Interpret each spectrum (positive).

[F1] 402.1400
213.091 15 C14H13O2+
217.086 15 C13H13O3+
229.086 17 C14H13O3+
231.102 18 C14H15O3+
257.081 18 C15H13O4+
259.097 18 C15H15O4+
275.092 31 C15H15O5+
285.076 15 C16H13O5+
285.112 17
293.102 22 C15H17O6+
303.087 44 C16H15O6+ (CH9NO4 lost)
303.123 27
321.098 66 C16H17O7+ (CH7NO3 lost)
321.134 23
331.082 25 C17H15O7+ (H9NO3 lost)
331.119 30
339.108 44 C16H19O8+ (CH5NO2 lost)
349.092 67 C17H17O8+ (2 H2O + NH3 lost)
349.130 44
367.103 100 C17H19O9+ (H2O + NH3 lost)
367.141 28
385.111 45
-> Likely formula C17H20O10 ([M+NH4]+, ion C17H24NO10+). Estimated probability 0.95. RT 2.4 min.

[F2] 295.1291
95.049 4 C6H7O+
124.076 4 C7H10NO+
136.076 4 C8H10NO+
188.108 5 C12H14NO+
204.102 4 C12H14NO2+ (C2H5NO3 lost)
206.117 4 C12H16NO2+ (C2H3NO3 lost)
221.129 4 C12H17N2O2+ (C2H2O3 lost)
231.112 8 C13H15N2O2+ (CH2O2 + H2O lost)
232.097 7 C13H14NO3+ (CH5NO2 lost)
233.129 7 C13H17N2O2+ (CH2O3 lost)
234.112 4 C13H16NO3+ (CH3NO2 lost)
235.110 6
249.125 13 C13H17N2O3+ (CH2O2 lost)
250.106 5
251.139 6 C13H19N2O3+ (CO2 lost)
259.107 7 C14H15N2O3+ (2 H2O lost)
260.092 5 C14H14NO4+ (H2O + NH3 lost)
263.103 5 C13H15N2O4+ (CH4O lost)
277.118 42 C14H17N2O4+ (H2O lost)
277.153 9
278.103 10 C14H16NO5+ (NH3 lost)
295.130 100 C14H19N2O5+ (precursor)
-> The ion is C14H19N2O5+. Estimated probability 1.00. RT 2.5 min.

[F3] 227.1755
79.054 2 C6H7+
96.081 19 C6H10N+
113.107 4 C6H13N2+
114.091 13 C6H12NO+
115.076 1 C6H11O2+
209.165 23 C12H21N2O+ (H2O lost)
227.176 100 C12H23N2O2+ (precursor)
-> The ion is C12H23N2O2+. Estimated probability 0.99. RT 2.5 min.

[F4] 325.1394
110.060 6 C6H8NO+
124.076 9 C7H10NO+
140.071 8 C7H10NO2+
218.118 7 C13H16NO2+
220.097 6 C12H14NO3+
234.112 5 C13H16NO3+ (C2H5NO3 lost)
244.097 6 C14H14NO3+ (CH7NO3 lost)
246.113 6 C14H16NO3+ (CH5NO3 lost)
261.122 9
262.107 13 C14H16NO4+ (CH5NO2 lost)
263.140 7 C14H19N2O3+ (CH2O3 lost)
265.118 7 C13H17N2O4+ (C2H4O2 lost)
279.134 16 C14H19N2O4+ (CH2O2 lost)
280.119 6 C14H18NO5+ (CH3NO lost)
289.117 16
290.102 11 C15H16NO5+ (H2O + NH3 lost)
293.114 9 C14H17N2O5+ (CH4O lost)
307.092 11
307.129 55 C15H19N2O5+ (H2O lost)
307.165 6
308.111 21
325.140 100 C15H21N2O6+ (precursor)
-> The ion is C15H21N2O6+. Estimated probability 0.99. RT 2.5 min.

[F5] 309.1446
81.070 3 C6H9+
110.060 3 C6H8NO+
122.060 3 C7H8NO+
124.076 5 C7H10NO+
190.087 3 C11H12NO2+
220.097 4 C12H14NO3+ (C3H7NO2 lost)
232.098 3 C13H14NO3+ (C2H7NO2 lost)
245.131 5
246.113 8 C14H16NO3+ (CH5NO2 lost)
247.145 5 C14H19N2O2+ (CH2O3 lost)
248.128 3 C14H18NO3+ (CH3NO2 lost)
249.124 5 C13H17N2O3+ (C2H4O2 lost)
263.102 6 C13H15N2O4+ (C2H6O lost)
263.139 7 C14H19N2O3+ (CH2O2 lost)
264.121 4
273.123 9
274.107 5 C15H16NO4+ (H2O + NH3 lost)
291.098 16
291.134 38 C15H19N2O4+ (H2O lost)
292.082 4
292.120 11
309.146 100 C15H21N2O5+ (precursor)
-> The ion is C15H21N2O5+. Estimated probability 0.99. RT 2.5 min.

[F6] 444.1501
227.107 19 C15H15O2+
255.102 18 C16H15O3+
271.097 23 C16H15O4+
283.096 17 C17H15O4+
299.092 29 C17H15O5+
301.107 16 C17H17O5+
303.087 16 C16H15O6+
317.102 36 C17H17O6+
327.086 29 C18H15O6+
327.123 26
335.113 22 C17H19O7+
345.097 59 C18H17O7+ (CH9NO4 lost)
345.134 25
363.108 65 C18H19O8+ (CH7NO3 lost)
373.089 38
373.134 24
381.120 33 C18H21O9+ (CH5NO2 lost)
391.103 93 C19H19O9+ (2 H2O + NH3 lost)
391.142 26
409.114 100 C19H21O10+ (H2O + NH3 lost)
427.123 49 C19H23O11+ (NH3 lost)
444.147 18 C19H26NO11+ (precursor)
-> Likely formula C19H22O11 ([M+NH4]+, ion C19H26NO11+). Estimated probability 0.99. RT 2.5 min.

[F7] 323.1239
95.049 6 C6H7O+
124.076 7 C7H10NO+
161.096 5 C11H13O+
188.107 5 C12H14NO+
189.091 4 C12H13O2+
216.102 7 C13H14NO2+
217.086 5 C13H13O3+
234.112 6 C13H16NO3+ (C2H3NO3 lost)
259.106 8 C11H17NO6+•
260.091 7
261.123 7 C14H17N2O3+ (CH2O3 lost)
263.104 7 C13H15N2O4+ (C2H4O2 lost)
273.087 4 C14H13N2O4+ (CH6O2 lost)
277.118 19 C14H17N2O4+ (CH2O2 lost)
278.103 6 C14H16NO5+ (CH3NO lost)
287.102 15 C15H15N2O4+ (2 H2O lost)
291.098 10 C14H15N2O5+ (CH4O lost)
305.113 48 C15H17N2O5+ (H2O lost)
305.150 27
306.097 9 C15H16NO6+ (NH3 lost)
306.142 8
323.124 100 C15H19N2O6+ (precursor)
-> The ion is C15H19N2O6+. Estimated probability 0.99. RT 2.5 min.

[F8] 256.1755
89.060 100 C4H9O2+ (piece *CCOCCO)
133.086 73 C6H13O3+ (piece *CCOCCOCCO)
151.096 6 C6H15O4+ (piece *OCCOCCOCCO)
177.112 9 C8H17O4+ (piece *CCOCCOCCOCCO)
195.123 5 C8H19O5+ (piece *OCCOCCOCCOCCO)
239.149 76 C10H23O6+ (NH3 lost)
-> pentaethylene glycol, OCCOCCOCCOCCOCCO; C10H22O6, [M+NH4]+. No standard was run. Class: Organooxygen compounds. Estimated probability 0.91. RT 2.5 min.
Possible structures for C10H22O6 [M+NH4]+ (probability): pentaethylene glycol, OCCOCCOCCOCCOCCO 0.91; something else 0.09

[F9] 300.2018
89.060 100 C4H9O2+ (piece *CCOCCO)
133.086 63 C6H13O3+ (piece *CCOCCOCCO)
177.112 18
283.175 50 C12H27O7+ (NH3 lost)
-> Hexaethylene glycol, OCCOCCOCCOCCOCCOCCO; C12H26O7, [M+NH4]+. No standard was run. Class: Organooxygen compounds. Estimated probability 0.95. RT 2.5 min.
Possible structures for C12H26O7 [M+NH4]+ (probability): Hexaethylene glycol, OCCOCCOCCOCCOCCOCCO 0.95; something else 0.05

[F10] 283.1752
89.060 100 C4H9O2+ (piece *CCOCCO)
133.086 47 C6H13O3+ (piece *CCOCCOCCO)
177.112 8 C8H17O4+ (piece *CCOCCOCCOCCO)
283.173 14 C12H27O7+ (precursor)
-> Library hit: Hexaethylene glycol; C12H26O7; [M+H]+; OCCOCCOCCOCCOCCOCCO. Compound class: Organic oxygen compounds / Organooxygen compounds. Co-elutes with F9, which gives this ion as a fragment: possibly formed in the source. RT 2.5 min.

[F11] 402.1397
217.087 16 C13H13O3+
229.086 17 C14H13O3+
231.102 21 C14H15O3+
233.081 16 C13H13O4+
247.096 17 C14H15O4+
257.081 20 C15H13O4+
259.097 18 C15H15O4+
275.092 35 C15H15O5+
285.113 21
293.102 22 C15H17O6+
303.087 49 C16H15O6+ (CH9NO4 lost)
303.123 31
321.097 69 C16H17O7+ (CH7NO3 lost)
321.134 22
331.081 29 C17H15O7+ (H9NO3 lost)
331.118 33
339.108 42 C16H19O8+ (CH5NO2 lost)
349.092 62 C17H17O8+ (2 H2O + NH3 lost)
349.130 45
367.103 100 C17H19O9+ (H2O + NH3 lost)
367.141 36
385.111 42
-> Likely formula C17H20O10 ([M+NH4]+, ion C17H24NO10+). Estimated probability 0.98. RT 2.5 min.

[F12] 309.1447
124.076 5 C7H10NO+
147.092 3 C9H11N2+
157.101 4 C12H13+
204.103 3 C12H14NO2+
220.098 3 C12H14NO3+ (C3H7NO2 lost)
230.118 3 C14H16NO2+ (CH5NO3 lost)
245.128 4 C14H17N2O2+ (CH2O2 + H2O lost)
246.113 8 C14H16NO3+ (CH5NO2 lost)
247.145 5 C14H19N2O2+ (CH2O3 lost)
248.128 4 C14H18NO3+ (CH3NO2 lost)
249.125 4
263.102 5 C13H15N2O4+ (C2H6O lost)
263.139 8 C14H19N2O3+ (CH2O2 lost)
264.124 5 C14H18NO4+ (CH3NO lost)
273.087 5
273.123 6 C15H17N2O3+ (2 H2O lost)
274.108 5 C15H16NO4+ (H2O + NH3 lost)
277.119 4 C14H17N2O4+ (CH4O lost)
291.098 19
291.134 37 C15H19N2O4+ (H2O lost)
292.120 11
309.146 100 C15H21N2O5+ (precursor)
-> The ion is C15H21N2O5+. Estimated probability 0.99. RT 2.6 min.

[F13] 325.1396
124.076 8 C7H10NO+
140.071 7 C7H10NO2+
173.096 6 C12H13O+
218.118 8 C13H16NO2+
234.113 5 C13H16NO3+ (C2H5NO3 lost)
244.097 4 C14H14NO3+ (CH7NO3 lost)
247.107 5 C13H15N2O3+ (C2H6O3 lost)
261.123 10 C14H17N2O3+ (CH2O2 + H2O lost)
262.107 12 C14H16NO4+ (CH5NO2 lost)
263.140 5 C14H19N2O3+ (CH2O3 lost)
265.118 6 C13H17N2O4+ (C2H4O2 lost)
275.103 5 C14H15N2O4+ (CH6O2 lost)
279.134 17 C14H19N2O4+ (CH2O2 lost)
280.116 8
289.118 15 C15H17N2O4+ (2 H2O lost)
290.102 11 C15H16NO5+ (H2O + NH3 lost)
293.114 10 C14H17N2O5+ (CH4O lost)
307.093 7
307.129 53 C15H19N2O5+ (H2O lost)
307.166 7
308.111 21
325.140 100 C15H21N2O6+ (precursor)
-> The ion is C15H21N2O6+. Estimated probability 0.99. RT 2.6 min.

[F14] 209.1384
89.060 100 C4H9O2+
103.075 13 C5H11O2+
107.070 5 C4H11O3+
133.086 23 C6H13O3+ (C3H8O2 lost)
151.097 26 C6H15O4+ (C3H6O lost)
-> Likely formula C9H20O5 ([M+H]+, ion C9H21O5+). Class: Organooxygen compounds. Estimated probability 0.99. RT 2.6 min.

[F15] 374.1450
114.092 23
203.106 17 C13H15O2+
219.101 18 C13H15O3+
229.086 25 C14H13O3+
231.102 20 C14H15O3+
233.081 22 C13H13O4+
247.097 36 C14H15O4+
257.081 22 C15H13O4+
265.108 18 C14H17O5+
275.092 48 C15H15O5+ (CH9NO4 lost)
275.128 21
293.066 18 C14H13O7+ (C2H11NO2 lost)
293.102 63 C15H17O6+ (CH7NO3 lost)
303.087 35 C16H15O6+ (H9NO3 lost)
303.123 25
311.113 43 C15H19O7+ (CH5NO2 lost)
321.097 81 C16H17O7+ (2 H2O + NH3 lost)
321.134 36
339.070 30
339.108 100 C16H19O8+ (H2O + NH3 lost)
339.144 20
357.118 50 C16H21O9+ (NH3 lost)
-> The ion is C16H24NO9+. Estimated probability 1.00. RT 2.6 min.

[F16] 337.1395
83.049 4 C5H7O+
120.081 20 C8H10N+
124.076 4 C7H10NO+
159.080 4 C11H11O+
185.096 4 C13H13O+
230.118 4 C14H16NO2+
273.120 7 C12H19NO6+•
274.107 6
275.139 5 C15H19N2O3+ (CH2O3 lost)
277.118 6 C14H17N2O4+ (C2H4O2 lost)
291.097 4
291.134 13 C15H19N2O4+ (CH2O2 lost)
292.117 5 C15H18NO5+ (CH3NO lost)
301.117 9
302.099 6
305.113 9 C15H17N2O5+ (CH4O lost)
319.092 12
319.129 45 C16H19N2O5+ (H2O lost)
319.165 7
320.118 14
320.160 5
337.140 100 C16H21N2O6+ (precursor)
-> The ion is C16H21N2O6+. Estimated probability 0.98. RT 2.6 min.

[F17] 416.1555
114.092 25
131.070 22 C6H11O3+
141.055 44 C7H9O3+
191.091 25 C8H15O5+
205.107 25 C9H17O5+
243.102 20 C15H15O3+
271.097 26 C16H15O4+
273.112 22 C16H17O4+
289.107 34 C16H17O5+
299.091 25 C17H15O5+
317.102 58 C17H17O6+ (CH9NO4 lost)
335.076 36 C16H15O8+ (C2H11NO2 lost)
335.113 65 C17H19O7+ (CH7NO3 lost)
345.097 39 C18H17O7+ (H9NO3 lost)
345.134 26
353.087 26 C16H17O9+ (C2H9NO lost)
353.124 31 C17H21O8+ (CH5NO2 lost)
363.108 84 C18H19O8+ (2 H2O + NH3 lost)
363.145 31
381.080 36
381.119 100 C18H21O9+ (H2O + NH3 lost)
399.132 42
-> The ion is C18H26NO10+. Estimated probability 1.00. RT 2.6 min.

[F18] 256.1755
89.060 100 C4H9O2+ (piece *CCOCCO)
133.086 70 C6H13O3+ (piece *CCOCCOCCO)
151.097 7 C6H15O4+ (piece *OCCOCCOCCO)
177.112 10 C8H17O4+ (piece *CCOCCOCCOCCO)
195.123 5 C8H19O5+ (piece *OCCOCCOCCOCCO)
239.149 82 C10H23O6+ (NH3 lost)
-> pentaethylene glycol, OCCOCCOCCOCCOCCO; C10H22O6, [M+NH4]+. No standard was run. Class: Organooxygen compounds. Estimated probability 0.91. RT 2.6 min.
Possible structures for C10H22O6 [M+NH4]+ (probability): pentaethylene glycol, OCCOCCOCCOCCOCCO 0.91; something else 0.09

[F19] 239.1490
89.060 100 C4H9O2+
133.086 43 C6H13O3+
221.129 5
-> The ion is C10H23O6+. Class: Organooxygen compounds. Estimated probability 1.00. RT 2.6 min.

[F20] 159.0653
81.070 1 C6H9+ (CH2O4 lost)
85.029 1 C4H5O2+ (C3H6O2 lost)
95.086 2
97.065 2 C6H9O+ (CH2O3 lost)
99.044 17 C5H7O2+ (C2H4O2 lost)
99.081 1
113.060 1 C6H9O2+ (CH2O2 lost)
114.091 3
117.055 13 C5H9O3+ (C2H2O lost)
123.081 2
128.951 2
135.945 1
141.091 2
141.110 1
159.065 100 C7H11O4+ (precursor)
-> The ion is C7H11O4+. Estimated probability 0.99. RT 2.6 min.

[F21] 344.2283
87.044 5 C4H7O2+
89.060 100 C4H9O2+
115.056 5
133.086 70 C6H13O3+
159.082 4
177.112 15 C8H17O4+
203.108 5
217.086 4
235.097 5
245.081 6
263.092 8
281.101 7
283.175 5 C12H27O7+ (C2H7NO lost)
291.087 10
291.123 6
309.098 19
309.134 5
326.125 6
327.109 12
327.202 36 C14H31O8+ (NH3 lost)
-> heptaethylene glycol, OCCOCCOCCOCCOCCOCCOCCO or a close isomer (C14H30O8, [M+NH4]+). Estimated probability 0.90. RT 2.6 min.
Possible structures for C14H30O8 [M+NH4]+ (probability): heptaethylene glycol, OCCOCCOCCOCCOCCOCCOCCO 0.15; something else 0.85

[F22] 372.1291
114.091 40
201.091 28 C13H13O2+
227.107 27 C15H15O2+
231.101 23 C14H15O3+
245.081 29 C14H13O4+
245.118 22 C15H17O3+
247.096 22 C14H15O4+
263.092 26 C14H15O5+
273.076 32 C15H13O5+ (CH9NO4 lost)
273.112 45
291.087 58 C15H15O6+ (CH7NO3 lost)
291.123 46
301.107 37
309.098 52 C15H17O7+ (CH5NO2 lost)
319.082 51 C16H15O7+ (2 H2O + NH3 lost)
319.118 83
336.109 29
337.093 100 C16H17O8+ (H2O + NH3 lost)
337.130 93
354.120 44 C16H20NO8+ (H2O lost)
355.105 73
355.141 41
-> The ion is C16H22NO9+. Estimated probability 1.00. RT 2.6 min.

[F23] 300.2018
89.060 100 C4H9O2+ (piece *CCOCCO)
133.086 61 C6H13O3+ (piece *CCOCCOCCO)
177.112 18
283.175 50 C12H27O7+ (NH3 lost)
-> Hexaethylene glycol, OCCOCCOCCOCCOCCOCCO; C12H26O7, [M+NH4]+. No standard was run. Class: Organooxygen compounds. Estimated probability 0.95. RT 2.6 min.
Possible structures for C12H26O7 [M+NH4]+ (probability): Hexaethylene glycol, OCCOCCOCCOCCOCCOCCO 0.95; something else 0.05

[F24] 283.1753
89.060 100 C4H9O2+ (piece *CCOCCO)
133.086 47 C6H13O3+ (piece *CCOCCOCCO)
177.112 8 C8H17O4+ (piece *CCOCCOCCOCCO)
283.174 11 C12H27O7+ (precursor)
-> Level 2: Hexaethylene glycol | C12H26O7 | [M+H]+ | OCCOCCOCCOCCOCCOCCO Stereochemistry is not determined. Class: Organic oxygen compounds / Organooxygen compounds. Possibly an in-source product of F23. RT 2.6 min.

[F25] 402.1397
114.092 25
215.107 17 C14H15O2+
231.102 19 C14H15O3+
247.097 17 C14H15O4+
257.082 21 C15H13O4+
257.117 19 C16H17O3+
259.097 18 C15H15O4+
275.092 29 C15H15O5+
285.112 19
293.103 20 C15H17O6+
303.087 42 C16H15O6+ (CH9NO4 lost)
303.123 30
321.097 65 C16H17O7+ (CH7NO3 lost)
321.134 28
331.081 26 C17H15O7+ (H9NO3 lost)
331.118 36
339.108 45 C16H19O8+ (CH5NO2 lost)
349.092 68 C17H17O8+ (2 H2O + NH3 lost)
349.130 42
367.103 100 C17H19O9+ (H2O + NH3 lost)
367.141 37
385.110 41
-> The ion is C17H24NO10+. Estimated probability 0.99. RT 2.6 min.

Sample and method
Source given for the study: environmental samples
Acquired on: Q Exactive
Material: reef water dissolved organic matter
Setting: coral reef
Project: Moorea2021 Diel PearlJam Recharge
MassIVE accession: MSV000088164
